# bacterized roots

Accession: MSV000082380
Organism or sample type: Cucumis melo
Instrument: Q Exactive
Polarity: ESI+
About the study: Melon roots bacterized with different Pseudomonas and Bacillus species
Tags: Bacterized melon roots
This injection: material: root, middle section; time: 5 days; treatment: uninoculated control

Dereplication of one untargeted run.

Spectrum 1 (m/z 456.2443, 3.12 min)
pk 191.1644 999 = C10H23O3+;
pk 173.1539 159 = C10H21O2+;
pk 159.0292 81 = C6H7O5+;
pk 145.0499 44 = C6H9O4+;
pk 127.0393 231 = C6H7O3+;
pk 115.1119 509 = C7H15O+;
pk 105.0185 140 = C3H5O4+;
pk 97.0285 112 = C5H5O2+;
pk 87.0080 87 = C3H3O3+;
pk 85.0287 289 = C4H5O2+
Result: Likely formula C19H34O11 ([M+NH4]+, ion C19H38NO11+).

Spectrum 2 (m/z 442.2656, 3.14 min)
pk 241.0697 36;
pk 223.0599 40 = C11H11O5+;
pk 163.0603 135 = C6H11O5+;
pk 145.0498 679 = C6H9O4+;
pk 133.0497 251 = C5H9O4+;
pk 127.0392 463 = C6H7O3+;
pk 115.0391 240 = C5H7O3+;
pk 99.0443 40 = C5H7O2+;
pk 97.0285 589 = C5H5O2+;
pk 85.0286 999 = C4H5O2+
Result: Neutral formula C19H36O10 ([M+NH4]+); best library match 2-octoxy-6-[[(2S,3R,4S,5R)-3,4,5-trihydroxyoxan-2-yl]oxymethyl]oxane-3,4,5-triol, SMILES CCCCCCCCOC1OC(COC2OCC(O)C(O)C2O)C(O)C(O)C1O. A positional isomer or stereoisomer could give the same spectrum. Belongs to Fatty Acyls.

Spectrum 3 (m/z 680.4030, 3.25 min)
pk 483.3109 937 = C30H43O5+ (C6H15NO6 lost);
pk 465.2995 394;
pk 385.2385 461 = C24H33O4+;
pk 367.2271 477 = C24H31O3+;
pk 343.2277 500 = C22H31O3+;
pk 325.2164 999 = C22H29O2+;
pk 307.2052 374 = C22H27O+;
pk 189.1277 697 = C13H17O+;
pk 147.1170 466 = C11H15+;
pk 145.1013 473 = C11H13+
Result: Likely formula C36H54O11 ([M+NH4]+, ion C36H58NO11+). Likely class: Steroids and steroid derivatives.

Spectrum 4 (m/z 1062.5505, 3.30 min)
pk 437.3418 500 = C30H45O2+;
pk 419.3322 452 = C30H43O+;
pk 231.0503 491 = C9H11O7+;
pk 173.1329 321 = C13H17+;
pk 127.0391 999 = C6H7O3+;
pk 109.1013 299 = C8H13+;
pk 109.0285 270 = C6H5O2+;
pk 105.0184 911 = C3H5O4+;
pk 97.0284 298 = C5H5O2+;
pk 85.0286 550 = C4H5O2+
Result: Likely formula C51H80O22 ([M+NH4]+, ion C51H84NO22+). Likely class: Prenol lipids.

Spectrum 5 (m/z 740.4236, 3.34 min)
pk 483.3105 999 = C30H43O5+;
pk 465.3008 594;
pk 447.2876 251;
pk 411.2520 614 = C26H35O4+;
pk 387.2167 466 = C23H31O5+;
pk 343.1917 245 = C21H27O4+;
pk 159.1174 278 = C12H15+;
pk 109.1012 241 = C8H13+;
pk 97.0650 423 = C6H9O+;
pk 95.0494 370 = C6H7O+
Result: Likely formula C38H58O13 ([M+NH4]+, ion C38H62NO13+). Likely class: Steroids and steroid derivatives.
Candidates for C38H58O13 [M+NH4]+, with the chance of each: CC(=O)OC(C)(C)C=CC(=O)C(C)(O)C1C(O)CC2(C)C3CC=C4C(CC(OC5OC(CO)C(O)C(O)C5O)C(O)C4(C)C)C3(C)C(=O)CC12C (24%); not listed (76%)

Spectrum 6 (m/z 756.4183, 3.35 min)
pk 499.3064 312 = C30H43O6+;
pk 481.2955 999;
pk 463.2847 457;
pk 421.2735 67;
pk 307.2055 63;
pk 189.1283 136 = C13H17O+;
pk 161.0956 207 = C11H13O+;
pk 111.0805 111 = C7H11O+;
pk 97.0650 148 = C6H9O+;
pk 95.0491 273 = C6H7O+
Result: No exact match. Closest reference: Cucurbitacin B 2-O-beta-D-glucoside, CC(=O)OC(C)(C)C=CC(=O)C(C)(O)C1C(O)CC2(C)C3CC=C4C(CC(OC5OC(CO)C(O)C(O)C5O)C(=O)C4(C)C)C3(C)C(=O)CC12C ([M+NH4]+ 738.4059), shifted by +18.0106 (+H2O). Ion formula C38H62NO14+. The link is tentative.

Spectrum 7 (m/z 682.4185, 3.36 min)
pk 467.3157 275;
pk 385.2379 999 = C24H33O4+;
pk 367.2271 590 = C24H31O3+;
pk 343.2273 417 = C22H31O3+;
pk 325.2160 546 = C22H29O2+;
pk 307.2052 282 = C22H27O+;
pk 189.1275 380 = C13H17O+;
pk 147.1169 292 = C11H15+;
pk 109.1013 368 = C8H13+;
pk 83.0857 412 = C6H11+
Result: Likely formula C36H56O11 ([M+NH4]+, ion C36H60NO11+). Likely class: Steroids and steroid derivatives.

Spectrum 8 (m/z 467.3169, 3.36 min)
pk 467.3174 386 = C30H43O4+ precursor;
pk 189.1273 260 = C13H17O+;
pk 159.1171 197 = C12H15+;
pk 151.1121 457 = C10H15O+;
pk 147.1173 318 = C11H15+;
pk 123.1168 270 = C9H15+;
pk 109.1013 999 = C8H13+;
pk 109.0651 221 = C7H9O+;
pk 107.0857 312 = C8H11+;
pk 81.0701 219 = C6H9+
Result: Composition C30H43O4+; not identified further.

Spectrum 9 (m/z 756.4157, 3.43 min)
pk 499.3041 399 = C30H43O6+;
pk 481.2957 999;
pk 463.2842 439;
pk 439.2855 62 = C28H39O4+;
pk 189.1282 145 = C13H17O+;
pk 161.0962 137 = C11H13O+;
pk 147.1167 106 = C11H15+;
pk 111.0805 158 = C7H11O+;
pk 97.0650 187 = C6H9O+;
pk 95.0493 187 = C6H7O+
Result: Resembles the [M+NH4]+ spectrum of Cucurbitacin B 2-O-beta-D-glucoside (CC(=O)OC(C)(C)C=CC(=O)C(C)(O)C1C(O)CC2(C)C3CC=C4C(CC(OC5OC(CO)C(O)C(O)C5O)C(=O)C4(C)C)C3(C)C(=O)CC12C, m/z 738.4059); the precursor differs by +H2O. That gives C38H62NO14+. The link is tentative.

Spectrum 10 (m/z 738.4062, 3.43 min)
pk 499.3062 247;
pk 481.2951 999 = C30H41O5+;
pk 463.2845 413;
pk 189.1273 191 = C13H17O+;
pk 161.0963 228 = C11H13O+;
pk 149.0968 148 = C10H13O+;
pk 147.1169 159 = C11H15+;
pk 111.0806 158 = C7H11O+;
pk 97.0648 219 = C6H9O+;
pk 95.0493 399 = C6H7O+
Result: [M+NH4]+ of C38H56O13. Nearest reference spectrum Cucurbitacin B 2-O-beta-D-glucoside, O(C1CC2C(=CCC3C2(C)C(=O)CC2(C)C(C(C)(O)C(=O)C=CC(C)(C)OC(C)=O)C(O)CC32C)C(C)(C)C1=O)C1OC(CO)C(O)C(O)C1O; the fit is partial, so an isomer is as likely. Compound class: Lipids and lipid-like molecules / Steroids and steroid derivatives.

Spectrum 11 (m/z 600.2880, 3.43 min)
pk 231.0507 356 = C9H11O7+;
pk 159.0289 144 = C6H7O5+;
pk 145.0495 438 = C6H9O4+;
pk 127.0392 987 = C6H7O3+;
pk 109.0286 326 = C6H5O2+;
pk 105.0183 859 = C3H5O4+;
pk 97.0286 433 = C5H5O2+;
pk 87.0079 300 = C3H3O3+;
pk 85.0286 999 = C4H5O2+;
pk 81.0338 153 = C5H5O+
Result: Likely formula C25H42O15 ([M+NH4]+, ion C25H46NO15+).

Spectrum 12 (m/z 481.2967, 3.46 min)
pk 481.2953 999 = C30H41O5+ precursor;
pk 189.1275 334 = C13H17O+;
pk 187.1119 253 = C13H15O+;
pk 175.1119 328 = C12H15O+;
pk 161.0963 312 = C11H13O+;
pk 147.1169 256 = C11H15+;
pk 135.0805 355 = C9H11O+;
pk 111.0805 276 = C7H11O+;
pk 97.0649 340 = C6H9O+;
pk 95.0492 921 = C6H7O+
Result: Composition C30H41O5+; not identified further. Likely class: Steroids and steroid derivatives.

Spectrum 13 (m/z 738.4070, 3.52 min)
pk 625.3385 251;
pk 481.2952 999 = C30H41O5+;
pk 463.2848 493;
pk 189.1275 184 = C13H17O+;
pk 175.1119 164 = C12H15O+;
pk 161.0966 271 = C11H13O+;
pk 135.0804 175 = C9H11O+;
pk 111.0805 217 = C7H11O+;
pk 97.0648 189 = C6H9O+;
pk 95.0492 333 = C6H7O+
Result: [M+NH4]+ of C38H56O13. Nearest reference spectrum Cucurbitacin B 2-O-beta-D-glucoside, CC(=O)OC(C)(C)C=CC(=O)C(C)(O)C1C(O)CC2(C)C3CC=C4C(CC(OC5OC(CO)C(O)C(O)C5O)C(=O)C4(C)C)C3(C)C(=O)CC12C; the fit is partial, so an isomer is as likely. Belongs to Steroids and steroid derivatives.

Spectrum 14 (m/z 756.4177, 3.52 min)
pk 499.3074 337 = C30H43O6+;
pk 481.2953 999;
pk 463.2841 343;
pk 189.1275 146 = C13H17O+;
pk 187.1117 117 = C13H15O+;
pk 161.0962 154 = C11H13O+;
pk 123.0806 71 = C8H11O+;
pk 111.0806 152 = C7H11O+;
pk 97.0649 202 = C6H9O+;
pk 95.0492 226 = C6H7O+
Result: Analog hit: Cucurbitacin B 2-O-beta-D-glucoside | CC(=O)OC(C)(C)C=CC(=O)C(C)(O)C1C(O)CC2(C)C3CC=C4C(CC(OC5OC(CO)C(O)C(O)C5O)C(=O)C4(C)C)C3(C)C(=O)CC12C | [M+NH4]+ | delta +18.0106 | +H2O. Ion formula C38H62NO14+. The scaffold is a hypothesis.

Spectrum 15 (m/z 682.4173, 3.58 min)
pk 467.3173 251;
pk 387.2527 285 = C24H35O4+;
pk 369.2426 999 = C24H33O3+;
pk 351.2319 556 = C24H31O2+;
pk 327.2318 643 = C22H31O2+;
pk 325.2162 148 = C22H29O2+;
pk 309.2205 417 = C22H29O+;
pk 189.1266 235 = C13H17O+;
pk 147.1167 227 = C11H15+;
pk 137.0959 171 = C9H13O+
Result: Likely formula C36H56O11 ([M+NH4]+, ion C36H60NO11+). Likely class: Steroids and steroid derivatives.

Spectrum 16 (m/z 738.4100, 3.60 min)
pk 499.3057 178;
pk 481.2949 999 = C30H41O5+;
pk 463.2842 371;
pk 189.1274 128 = C13H17O+;
pk 161.0963 118 = C11H13O+;
pk 147.1168 78 = C11H15+;
pk 139.0752 81 = C8H11O2+;
pk 111.0805 128 = C7H11O+;
pk 97.0649 151 = C6H9O+;
pk 95.0492 234 = C6H7O+
Result: C38H56O13, [M+NH4]+: Cucurbitacin B 2-O-beta-D-glucoside or an isomer (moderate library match). CC(=O)OC(C)(C)C=CC(=O)C(C)(O)C1C(O)CC2(C)C3CC=C4C(CC(OC5OC(CO)C(O)C(O)C5O)C(=O)C4(C)C)C3(C)C(=O)CC12C. Class: Steroids and steroid derivatives.

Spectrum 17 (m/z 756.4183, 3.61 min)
pk 499.3065 325 = C30H43O6+;
pk 481.2953 999;
pk 463.2841 382;
pk 421.2734 97;
pk 189.1275 95 = C13H17O+;
pk 161.0966 145 = C11H13O+;
pk 147.1170 101 = C11H15+;
pk 111.0803 138 = C7H11O+;
pk 97.0648 118 = C6H9O+;
pk 95.0493 196 = C6H7O+
Result: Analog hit: Cucurbitacin B 2-O-beta-D-glucoside | CC(=O)OC(C)(C)C=CC(=O)C(C)(O)C1C(O)CC2(C)C3CC=C4C(CC(OC5OC(CO)C(O)C(O)C5O)C(=O)C4(C)C)C3(C)C(=O)CC12C | [M+NH4]+ | delta +18.0106 | +H2O. Ion formula C38H62NO14+. Treat the relationship as a lead only.

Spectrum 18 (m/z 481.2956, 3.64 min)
pk 481.2953 999 = C30H41O5+ precursor;
pk 421.2756 93 = C28H37O3+ (C2H4O2 lost);
pk 189.1272 243 = C13H17O+;
pk 171.1167 79 = C13H15+;
pk 159.1172 179 = C12H15+;
pk 147.1166 183 = C11H15+;
pk 145.1012 78 = C11H13+;
pk 123.0804 82 = C8H11O+;
pk 97.0648 188 = C6H9O+;
pk 95.0493 642 = C6H7O+
Result: Composition C30H41O5+; not identified further. Likely class: Steroids and steroid derivatives.

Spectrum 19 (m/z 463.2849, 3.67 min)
pk 463.2840 948 = C30H39O4+ precursor;
pk 445.2748 282 = C30H37O3+ (H2O lost);
pk 231.1016 624 = C14H15O3+;
pk 189.1275 245 = C13H17O+;
pk 161.0963 999 = C11H13O+;
pk 159.1167 464 = C12H15+;
pk 145.1010 256 = C11H13+;
pk 133.1012 297 = C10H13+;
pk 105.0700 260 = C8H9+;
pk 95.0491 290 = C6H7O+
Result: Composition C30H39O4+; not identified further.

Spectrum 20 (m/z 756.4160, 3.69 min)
pk 499.3062 247 = C30H43O6+;
pk 481.2950 999;
pk 463.2839 330;
pk 445.2719 63;
pk 189.1273 119 = C13H17O+;
pk 161.0962 108 = C11H13O+;
pk 139.0754 79 = C8H11O2+;
pk 111.0803 118 = C7H11O+;
pk 97.0648 122 = C6H9O+;
pk 95.0491 166 = C6H7O+
Result: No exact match. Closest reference: Cucurbitacin B 2-O-beta-D-glucoside, CC(=O)OC(C)(C)C=CC(=O)C(C)(O)C1C(O)CC2(C)C3CC=C4C(CC(OC5OC(CO)C(O)C(O)C5O)C(=O)C4(C)C)C3(C)C(=O)CC12C ([M+NH4]+ 738.4059), shifted by +18.0106 (+H2O). That gives C38H62NO14+. The link is tentative.

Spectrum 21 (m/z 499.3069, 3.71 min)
pk 481.2953 539 = C30H41O5+ (H2O lost);
pk 463.2845 359 = C30H39O4+ (2 H2O lost);
pk 189.1275 461 = C13H17O+;
pk 161.0963 674 = C11H13O+;
pk 159.1171 303 = C12H15+;
pk 147.1169 320 = C11H15+;
pk 145.1013 305 = C11H13+;
pk 111.0805 507 = C7H11O+;
pk 97.0649 852 = C6H9O+;
pk 95.0492 999 = C6H7O+
Result: Composition C30H43O6+; not identified further. Likely class: Steroids and steroid derivatives.

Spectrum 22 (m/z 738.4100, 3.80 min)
pk 499.3065 306 = C30H43O6+;
pk 481.2950 999 = C30H41O5+;
pk 463.2841 372;
pk 373.2740 213;
pk 355.2637 218;
pk 189.1276 153 = C13H17O+;
pk 161.0963 141 = C11H13O+;
pk 111.0805 247 = C7H11O+;
pk 97.0648 142 = C6H9O+;
pk 95.0491 206 = C6H7O+
Result: C38H56O13, [M+NH4]+: Cucurbitacin B 2-O-beta-D-glucoside or an isomer (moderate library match). CC(=O)OC(C)(C)C=CC(=O)C(C)(O)C1C(O)CC2(C)C3CC=C4C(CC(OC5OC(CO)C(O)C(O)C5O)C(=O)C4(C)C)C3(C)C(=O)CC12C. (Steroids and steroid derivatives)

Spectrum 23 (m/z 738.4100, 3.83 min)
pk 499.3056 218 = C30H43O6+;
pk 481.2946 999 = C30H41O5+;
pk 463.2830 428;
pk 373.2763 125;
pk 355.2635 171;
pk 189.1276 121 = C13H17O+;
pk 161.0962 156 = C11H13O+;
pk 111.0804 117 = C7H11O+;
pk 97.0649 147 = C6H9O+;
pk 95.0492 170 = C6H7O+
Result: Formula C38H56O13, ion [M+NH4]+. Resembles Cucurbitacin B 2-O-beta-D-glucoside (CC(=O)OC(C)(C)C=CC(=O)C(C)(O)C1C(O)CC2(C)C3CC=C4C(CC(OC5OC(CO)C(O)C(O)C5O)C(=O)C4(C)C)C3(C)C(=O)CC12C) but not peak for peak; possibly an isomer. Compound class: Lipids and lipid-like molecules / Steroids and steroid derivatives.

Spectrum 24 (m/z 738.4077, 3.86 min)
pk 499.3029 90;
pk 481.2950 999 = C30H41O5+;
pk 463.2834 404;
pk 241.1589 73 = C17H21O+;
pk 175.1127 86 = C12H15O+;
pk 161.0966 176 = C11H13O+;
pk 147.1171 65;
pk 145.1013 67;
pk 97.0650 97 = C6H9O+;
pk 95.0493 84 = C6H7O+
Result: Formula C38H56O13, ion [M+NH4]+. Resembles Cucurbitacin B 2-O-beta-D-glucoside (CC(=O)OC(C)(C)C=CC(=O)C(C)(O)C1C(O)CC2(C)C3CC=C4C(CC(OC5OC(CO)C(O)C(O)C5O)C(=O)C4(C)C)C3(C)C(=O)CC12C) but not peak for peak; possibly an isomer. (Lipids and lipid-like molecules > Steroids and steroid derivatives)

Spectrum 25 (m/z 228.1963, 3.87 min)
pk 193.1589 267 = C13H21O+ (H2O + NH3 lost);
pk 175.1483 681 = C13H19+ (2 H2O + NH3 lost);
pk 133.1012 240 = C10H13+ (C3H13NO2 lost);
pk 119.0856 184 = C9H11+ (C4H15NO2 lost);
pk 109.1012 553 = C8H13+ (C5H13NO2 lost);
pk 97.1014 319 = C7H13+ (C6H13NO2 lost);
pk 95.0856 999 = C7H11+ (C6H15NO2 lost);
pk 93.0701 135 = C7H9+ (C6H17NO2 lost);
pk 83.0858 338 = C6H11+ (C7H15NO2 lost);
pk 81.0701 402 = C6H9+ (C7H17NO2 lost)
Result: Composition C13H26NO2+; not identified further. Likely class: Fatty Acyls.

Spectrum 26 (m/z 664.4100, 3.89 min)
pk 467.3161 999 = C30H43O4+ (C6H15NO6 lost);
pk 449.3048 335;
pk 385.2385 331 = C24H33O4+;
pk 367.2262 243 = C24H31O3+;
pk 325.2165 304 = C22H29O2+;
pk 319.2268 183 = C20H31O3+;
pk 189.1274 277 = C13H17O+;
pk 149.0958 314 = C10H13O+;
pk 135.0807 329 = C9H11O+;
pk 109.1013 679 = C8H13+
Result: Likely formula C36H54O10 ([M+NH4]+, ion C36H58NO10+). Likely class: Steroids and steroid derivatives.
Candidates for C36H54O10 [M+NH4]+, with the chance of each: CC(C)=CC1CC(C)(O)C2C(CC3(C)C4CC=C5C(CC(OC6OC(CO)C(O)C(O)C6O)C(=O)C5(C)C)C4(C)C(=O)CC23C)O1 (in silico) (12%); not listed (88%)

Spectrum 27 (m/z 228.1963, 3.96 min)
pk 193.1588 274 = C13H21O+ (H2O + NH3 lost);
pk 175.1482 688 = C13H19+ (2 H2O + NH3 lost);
pk 147.1169 131 = C11H15+ (C2H11NO2 lost);
pk 133.1012 211 = C10H13+ (C3H13NO2 lost);
pk 119.0856 186 = C9H11+ (C4H15NO2 lost);
pk 109.1012 651 = C8H13+ (C5H13NO2 lost);
pk 97.1013 272 = C7H13+ (C6H13NO2 lost);
pk 95.0856 999 = C7H11+ (C6H15NO2 lost);
pk 83.0857 346 = C6H11+ (C7H15NO2 lost);
pk 81.0701 373 = C6H9+ (C7H17NO2 lost)
Result: Composition C13H26NO2+; not identified further. Likely class: Fatty Acyls.

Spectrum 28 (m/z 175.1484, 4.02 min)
pk 175.1482 999 = C13H19+ precursor;
pk 147.1170 203 = C11H15+ (C2H4 lost);
pk 133.1013 231 = C10H13+ (C3H6 lost);
pk 130.0323 207;
pk 119.0855 277 = C9H11+ (C4H8 lost);
pk 105.0700 145 = C8H9+ (C5H10 lost);
pk 95.0857 72 = C7H11+ (C6H8 lost);
pk 91.0546 69 = C7H7+ (C6H12 lost);
pk 88.0216 205;
pk 81.0702 115 = C6H9+ (C7H10 lost)
Result: Composition C13H19+; not identified further.
Candidates for C13H20O [M+H-H2O]+, with the chance of each: 2,5,5-trimethyl-1,3,6,7-tetrahydronaphthalen-2-ol, CC1(O)CC=C2C(=CCCC2(C)C)C1 (12%); CC1=CC2=CC(O)CC(C)(C)C2CC1 (in silico) (3%); not listed (85%)

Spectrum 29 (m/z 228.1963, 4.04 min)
pk 228.1961 136 = C13H26NO2+ precursor;
pk 193.1588 288 = C13H21O+ (H2O + NH3 lost);
pk 175.1483 722 = C13H19+ (2 H2O + NH3 lost);
pk 133.1012 232 = C10H13+ (C3H13NO2 lost);
pk 119.0856 195 = C9H11+ (C4H15NO2 lost);
pk 109.1013 648 = C8H13+ (C5H13NO2 lost);
pk 97.1012 275 = C7H13+ (C6H13NO2 lost);
pk 95.0856 999 = C7H11+ (C6H15NO2 lost);
pk 83.0857 345 = C6H11+ (C7H15NO2 lost);
pk 81.0701 391 = C6H9+ (C7H17NO2 lost)
Result: Composition C13H26NO2+; not identified further. Likely class: Fatty Acyls.

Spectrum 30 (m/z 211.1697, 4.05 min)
pk 193.1591 298 = C13H21O+ (H2O lost);
pk 175.1482 786 = C13H19+ (2 H2O lost);
pk 133.1011 345 = C10H13+ (C3H10O2 lost);
pk 119.0855 331;
pk 109.1013 541 = C8H13+ (C5H10O2 lost);
pk 105.0702 214 = C8H9+ (C5H14O2 lost);
pk 97.1013 227 = C7H13+ (C6H10O2 lost);
pk 95.0856 999 = C7H11+ (C6H12O2 lost);
pk 83.0858 368 = C6H11+ (C7H12O2 lost);
pk 81.0701 517 = C6H9+ (C7H14O2 lost)
Result: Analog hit: 3-hydroxylauric acid | CCCCCCCCCC(O)CC(=O)O | [M+H-H2O]+ | delta +12.0000 | +C. Ion formula C13H23O2+. The formula is firmer than the structure.

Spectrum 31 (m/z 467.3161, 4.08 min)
pk 467.3154 712 = C30H43O4+ precursor;
pk 449.3044 315 = C30H41O3+ (H2O lost);
pk 425.3065 335 = C28H41O3+ (C2H2O lost);
pk 407.2952 244 = C28H39O2+ (C2H4O2 lost);
pk 189.1273 599 = C13H17O+;
pk 159.1172 208 = C12H15+;
pk 147.1171 390 = C11H15+;
pk 145.1013 245 = C11H13+;
pk 109.1013 999 = C8H13+;
pk 107.0856 229 = C8H11+
Result: Composition C30H43O4+; not identified further. Likely class: Steroids and steroid derivatives. Possibly formed in the source.

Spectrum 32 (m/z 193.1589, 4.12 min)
pk 193.1590 999 = C13H21O+ precursor;
pk 175.1484 901 = C13H19+ (H2O lost);
pk 149.1324 176 = C11H17+ (C2H4O lost);
pk 133.1012 296 = C10H13+ (C3H8O lost);
pk 119.0856 266 = C9H11+ (C4H10O lost);
pk 109.1013 219 = C8H13+ (C5H8O lost);
pk 107.0856 157 = C8H11+ (C5H10O lost);
pk 95.0857 408 = C7H11+ (C6H10O lost);
pk 93.0700 198 = C7H9+ (C6H12O lost);
pk 81.0700 212 = C6H9+ (C7H12O lost)
Result: Composition C13H21O+; not identified further. Possibly formed in the source.

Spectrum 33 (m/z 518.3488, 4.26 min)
pk 483.3132 379 = C30H43O5+ (H2O + NH3 lost);
pk 465.3008 483 = C30H41O4+ (2 H2O + NH3 lost);
pk 447.2925 283;
pk 189.1275 693 = C13H17O+;
pk 175.1122 316 = C12H15O+;
pk 171.1174 337 = C13H15+;
pk 159.1170 349 = C12H15+;
pk 147.1167 999 = C11H15+;
pk 145.1013 431 = C11H13+;
pk 135.0799 320 = C9H11O+
Result: Likely formula C30H44O6 ([M+NH4]+, ion C30H48NO6+).
Candidates for C30H44O6 [M+NH4]+, with the chance of each: CC(C)C=CC(=O)C(C)(O)C1C(O)CC2(C)C3CC=C4C(CC(O)C(=O)C4(C)C)C3(C)C(=O)CC12C (26%); not listed (74%)

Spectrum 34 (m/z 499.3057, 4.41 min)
pk 481.2953 744 = C30H41O5+ (H2O lost);
pk 463.2843 375 = C30H39O4+ (2 H2O lost);
pk 189.1275 527 = C13H17O+;
pk 161.0963 680 = C11H13O+;
pk 159.1171 396 = C12H15+;
pk 147.1169 423 = C11H15+;
pk 133.1013 359 = C10H13+;
pk 111.0805 835 = C7H11O+;
pk 97.0649 910 = C6H9O+;
pk 95.0492 999 = C6H7O+
Result: Composition C30H43O6+; not identified further. Likely class: Steroids and steroid derivatives.

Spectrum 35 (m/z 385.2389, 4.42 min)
pk 385.2382 999 = C24H33O4+ precursor;
pk 367.2273 737 = C24H31O3+ (H2O lost);
pk 339.2323 326 = C23H31O2+ (CH2O2 lost);
pk 325.2166 707 = C22H29O2+ (C2H4O2 lost);
pk 307.2055 373 = C22H27O+ (C2H6O3 lost);
pk 223.1488 265 = C17H19+ (C7H14O4 lost);
pk 189.1274 380 = C13H17O+ (C11H16O3 lost);
pk 187.1116 302 = C13H15O+ (C11H18O3 lost);
pk 147.1169 470 = C11H15+;
pk 135.0804 266 = C9H11O+
Result: Tentative composition C24H33O4+.

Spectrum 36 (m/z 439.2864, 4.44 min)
pk 439.2845 629 = C28H39O4+ precursor;
pk 421.2737 524 = C28H37O3+ (H2O lost);
pk 249.1640 388 = C19H21+ (C9H18O4 lost);
pk 189.1275 578 = C13H17O+;
pk 161.1326 875 = C12H17+;
pk 147.1169 999 = C11H15+;
pk 145.1012 504 = C11H13+;
pk 133.1012 602 = C10H13+;
pk 119.0855 421 = C9H11+;
pk 95.0492 607 = C6H7O+
Result: Composition C28H39O4+; not identified further. Likely class: Steroids and steroid derivatives.

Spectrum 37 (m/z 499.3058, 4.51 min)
pk 481.2961 833 = C30H41O5+ (H2O lost);
pk 463.2833 488 = C30H39O4+ (2 H2O lost);
pk 189.1273 438 = C13H17O+;
pk 161.0962 617 = C11H13O+;
pk 147.1166 446 = C11H15+;
pk 133.1013 408 = C10H13+;
pk 123.0803 401 = C8H11O+;
pk 111.0804 999 = C7H11O+;
pk 97.0649 990 = C6H9O+;
pk 95.0493 804 = C6H7O+
Result: Composition C30H43O6+; not identified further. Likely class: Steroids and steroid derivatives.

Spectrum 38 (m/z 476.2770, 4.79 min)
pk 335.2581 999 = C21H35O3+ (C2H8NO4P lost);
pk 135.1170 56 = C10H15+;
pk 121.1011 80 = C9H13+;
pk 119.0855 71 = C9H11+;
pk 109.1013 101 = C8H13+;
pk 107.0860 66 = C8H11+;
pk 95.0856 206 = C7H11+;
pk 93.0700 130 = C7H9+;
pk 81.0701 184 = C6H9+;
pk 79.0545 74 = C6H7+
Result: Fragments are those of a lysophosphatidylethanolamine. Mass fits LPE 18:3, C23H42NO7P, as [M+H]+.
